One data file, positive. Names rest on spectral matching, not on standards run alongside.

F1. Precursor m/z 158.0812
+, up to 10%:
130.0654
++, 10 to 40%:
70.0658 [C4H8N+ loss of C3H4O3]	74.0243 [C2H4NO2+ loss of C5H8O]	84.0814 [C5H10N+ loss of C2H2O3]	85.0112	95.0497 [C6H7O+ loss of CH5NO2]	97.0114	99.0445 [C5H7O2+ loss of C2H5NO]	111.0556	112.0221	112.1125	113.0298	113.0600	116.0709 [C5H10NO2+ loss of C2H2O]	140.0166	140.1434
+++, over 40%:
98.0606 [C5H8NO+ loss of C2H4O2]	112.0591	112.0760 [C6H10NO+ loss of CH2O2]	140.0706 [C7H10NO2+ loss of H2O]	141.0005	158.0812 [C7H12NO3+ (precursor)]
What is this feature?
Ion formula C7H12NO3+; adduct and structure open. Confidence 0.99. RT = 354 s

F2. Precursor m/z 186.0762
+, up to 10%:
70.0658	80.0501	81.0340 [C5H5O+ loss of C3H7NO3]	84.0449 [C4H6NO+ loss of C4H6O3]	85.0289 [C4H5O2+ loss of C4H7NO2]	97.0289 [C5H5O2+ loss of C3H7NO2]	99.0444	108.0448	109.0288 [C6H5O2+ loss of C2H7NO2]	112.0760	124.0394	127.0392 [C6H7O3+ loss of C2H5NO]	140.0707 [C7H10NO2+ loss of CH2O2]	140.1433
++, 10 to 40%:
96.0448 [C5H6NO+ loss of C3H6O3]	98.0605 [C5H8NO+ loss of C3H4O3]	114.0552 [C5H8NO2+ loss of C3H4O2]	126.0551 [C6H8NO2+ loss of C2H4O2]	144.0655 [C6H10NO3+ loss of C2H2O]	168.0654 [C8H10NO3+ loss of H2O]	186.0764 [C8H12NO4+ (precursor)]
+++, over 40%:
138.0550 [C7H8NO2+ loss of CH4O2]
Identity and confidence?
Ion formula C8H12NO4+; adduct and structure open. Class: Organooxygen compounds. Confidence 1.00. RT = 354 s

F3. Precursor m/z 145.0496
+, up to 10%:
83.0133	85.0289 [C4H5O2+ loss of C2H4O2]	127.0157
++, 10 to 40%:
71.0498 [C4H7O+ loss of C2H2O3]	81.0341 [C5H5O+ loss of CH2O2 + H2O]	127.0391 [C6H7O3+ loss of H2O]	145.0496 [C6H9O4+ (precursor)]
+++, over 40%:
99.0445 [C5H7O2+ loss of CH2O2]
Identity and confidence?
Ion formula C6H9O4+; adduct and structure open. Confidence 1.00. RT = 357 s

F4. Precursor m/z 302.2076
+, up to 10%:
70.0659 [C4H8N+]	82.0738	158.1176 [C8H16NO2+ loss of C6H12N2O2]	189.1233 [C8H17N2O3+ loss of C6H11NO]	190.1266	213.1598 [C11H21N2O2+ loss of C3H7NO2]	258.1608
++, 10 to 40%:
73.0848	81.0705 [C6H9+]	84.0814 [C5H10N+]	123.1171 [C9H15+ loss of C5H13N3O4]	124.1204	142.1591 [C9H20N+ loss of C5H8N2O4]	185.1645 [C10H21N2O+ loss of C4H7NO3]	204.0328	214.1633
+++, over 40%:
72.0815 [C4H10N+]	86.0970 [C5H12N+]	87.1003	102.0918 [C5H12NO+]	103.0950	186.1685
Best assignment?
Ion C14H28N3O4+, likely [M+H]+ of C14H27N3O4; structure open. Confidence 0.94. RT = 358 s

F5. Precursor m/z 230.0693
+, up to 10%:
70.0658	72.0815	84.0813	86.0970	87.1003	116.0709	117.0743	186.1062	212.0582 [C6H14NO5S+ loss of H2O]
++, 10 to 40%:
108.0118 [C2H6NO2S+ loss of C4H10O4]	120.0116 [C3H6NO2S+ loss of C3H10O4]	126.0221 [C2H8NO3S+ loss of C4H8O3]	127.0326	164.0376 [C5H10NO3S+ loss of CH6O3]	230.0688 [C6H16NO6S+ (precursor)]
+++, over 40%:
138.0220 [C3H8NO3S+ loss of C3H8O3]
Identity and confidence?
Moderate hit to TES, O=S(=O)(O)CCNC(CO)(CO)CO; C6H15NO6S as [M+H]+. The formula is firmer than the structure. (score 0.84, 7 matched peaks). RT = 367 s

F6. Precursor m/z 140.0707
++, 10 to 40%:
70.0658 [C4H8N+ loss of C3H2O2]	72.0815	72.9378	79.0550 [C6H7+ loss of CH3NO2]	80.0501 [C5H6N+ loss of C2H4O2]	82.0658 [C5H8N+ loss of C2H2O2]	83.0498 [C5H7O+ loss of C2H3NO]	84.0451 [C4H6NO+ loss of C3H4O]	86.0606 [C4H8NO+ loss of C3H2O]	90.9484	97.0653 [C6H9O+ loss of HNCO]	98.0606 [C5H8NO+ loss of C2H2O]	113.9640	114.0554 [C5H8NO2+ loss of C2H2]	114.0917	124.0397 [C6H6NO2+ loss of CH4]	125.0600	131.9744
+++, over 40%:
96.0449 [C5H6NO+ loss of C2H4O]	96.0812 [C6H10N+ loss of CO2]	100.0762	124.0760
Best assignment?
Ion formula C7H10NO2+; adduct and structure open. Confidence 0.99. RT = 371 s

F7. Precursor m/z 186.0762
+, up to 10%:
84.0813 [C5H10N+ loss of C3H2O4]
++, 10 to 40%:
70.0658 [C4H8N+ loss of C4H4O4]	84.0450 [C4H6NO+ loss of C4H6O3]	85.0654 [C5H9O+ loss of C3H3NO3]	96.0449 [C5H6NO+ loss of C3H6O3]	98.0605 [C5H8NO+ loss of C3H4O3]	109.0652 [C7H9O+ loss of CH3NO3]	112.0761 [C6H10NO+ loss of C2H2O3]	127.0756 [C7H11O2+ loss of CHNO2]	140.0707 [C7H10NO2+ loss of CH2O2]	140.1434	168.0655 [C8H10NO3+ loss of H2O]
+++, over 40%:
81.0705 [C6H9+ loss of C2H3NO4]	83.0861 [C6H11+ loss of C2HNO4]	85.0290 [C4H5O2+ loss of C4H7NO2]	114.0553 [C5H8NO2+ loss of C3H4O2]	126.0552 [C6H8NO2+ loss of C2H4O2]	126.0915	138.0550 [C7H8NO2+ loss of CH4O2]	144.0656 [C6H10NO3+ loss of C2H2O]	144.1019	186.0759 [C8H12NO4+ (precursor)]
Which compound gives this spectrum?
Ion formula C8H12NO4+; adduct and structure open. Confidence 1.00. RT = 378 s

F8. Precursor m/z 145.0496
+, up to 10%:
83.0133	85.0290 [C4H5O2+ loss of C2H4O2]	85.0653
++, 10 to 40%:
71.0498 [C4H7O+ loss of C2H2O3]	81.0341 [C5H5O+ loss of CH2O2 + H2O]	127.0391 [C6H7O3+ loss of H2O]	145.0496 [C6H9O4+ (precursor)]
+++, over 40%:
99.0445 [C5H7O2+ loss of CH2O2]
Annotation?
Ion formula C6H9O4+; adduct and structure open. Confidence 1.00. RT = 382 s

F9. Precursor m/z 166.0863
+, up to 10%:
93.0703	96.0449	103.0547 [C8H7+ loss of CH5NO2]	107.0496	108.0449	124.0395	124.0760 [C7H10NO+ loss of C2H2O]	131.0494	138.0549 [C7H8NO2+ loss of C2H4]	148.0758	149.1073
++, 10 to 40%:
166.0862 [C9H12NO2+ (precursor)]
+++, over 40%:
120.0811 [C8H10N+ loss of CH2O2]
Annotation?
Ion formula C9H12NO2+; adduct and structure open. Confidence 1.00. RT = 385 s

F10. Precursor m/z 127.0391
+, up to 10%:
71.0498	78.9949	85.0515	85.0653	99.0445 [C5H7O2+ loss of CO]
++, 10 to 40%:
113.0001	127.0391 [C6H7O3+ (precursor)]
+++, over 40%:
81.0341 [C5H5O+ loss of CH2O2]	109.0287 [C6H5O2+ loss of H2O]
Identity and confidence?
Ion formula C6H7O3+; adduct and structure open. Confidence 1.00. RT = 398 s

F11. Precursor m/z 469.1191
+, up to 10%:
84.0813 [C5H10N+]	97.0288	153.0770	217.0824
++, 10 to 40%:
70.0658 [C4H8N+]	96.0560	108.0561	127.0395	136.0754 [C8H10NO+]	138.0550	138.0663 [C6H8N3O+]	145.0497 [C6H9O4+]	395.1236 [C14H16FN8O5+ loss of C3F2]	397.1203
+++, over 40%:
98.0717 [C4H8N3+]	110.0716	125.0823 [C5H9N4+]	136.0506 [C6H6N3O+]	285.0749	287.0720	302.1014 [C9H13FN7O4+ loss of C8H3F2NO]	304.0985
What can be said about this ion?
Level 4: C17H15F3N8O5 | [M+H]+. RT = 401 s

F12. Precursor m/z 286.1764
+, up to 10%:
72.0815 [C4H10N+]	74.0606	84.0451 [C4H6NO+]	110.0717	110.0970	116.0708 [C5H10NO2+ loss of C8H14N2O2]	128.0708	129.1023 [C6H13N2O+ loss of C7H11NO3]	130.0865	132.1023	143.1183 [C7H15N2O+ loss of C6H9NO3]	181.1339	183.1133	229.1541 [C11H21N2O3+ loss of C2H3NO]	240.1366
++, 10 to 40%:
84.0814 [C5H10N+]	86.0970 [C5H12N+]	127.0869 [C6H11N2O+ loss of C7H13NO3]	155.0815 [C7H11N2O2+ loss of C6H13NO2]	173.0925 [C7H13N2O3+ loss of C6H11NO]	286.1758 [C13H24N3O4+ (precursor)]
+++, over 40%:
70.0658 [C4H8N+]
Identity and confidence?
Ion C13H24N3O4+, likely [M+H]+ of C13H23N3O4; structure open. Confidence 0.97. RT = 401 s.
Ranked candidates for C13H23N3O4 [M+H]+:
- Gly-Pro-Ile, CCC(C)C(NC(=O)C1CCCN1C(=O)CN)C(=O)O: 15%
- Gly-Pro-Leu, CC(C)CC(NC(=O)C1CCCN1C(=O)CN)C(=O)O: 10%
- something else: 75%

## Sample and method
Organism or sample type: Streptomyces cattleya
MS platform: Q Exactive
Medium: R5A
Extract: methanol
Genotype: wild type
Data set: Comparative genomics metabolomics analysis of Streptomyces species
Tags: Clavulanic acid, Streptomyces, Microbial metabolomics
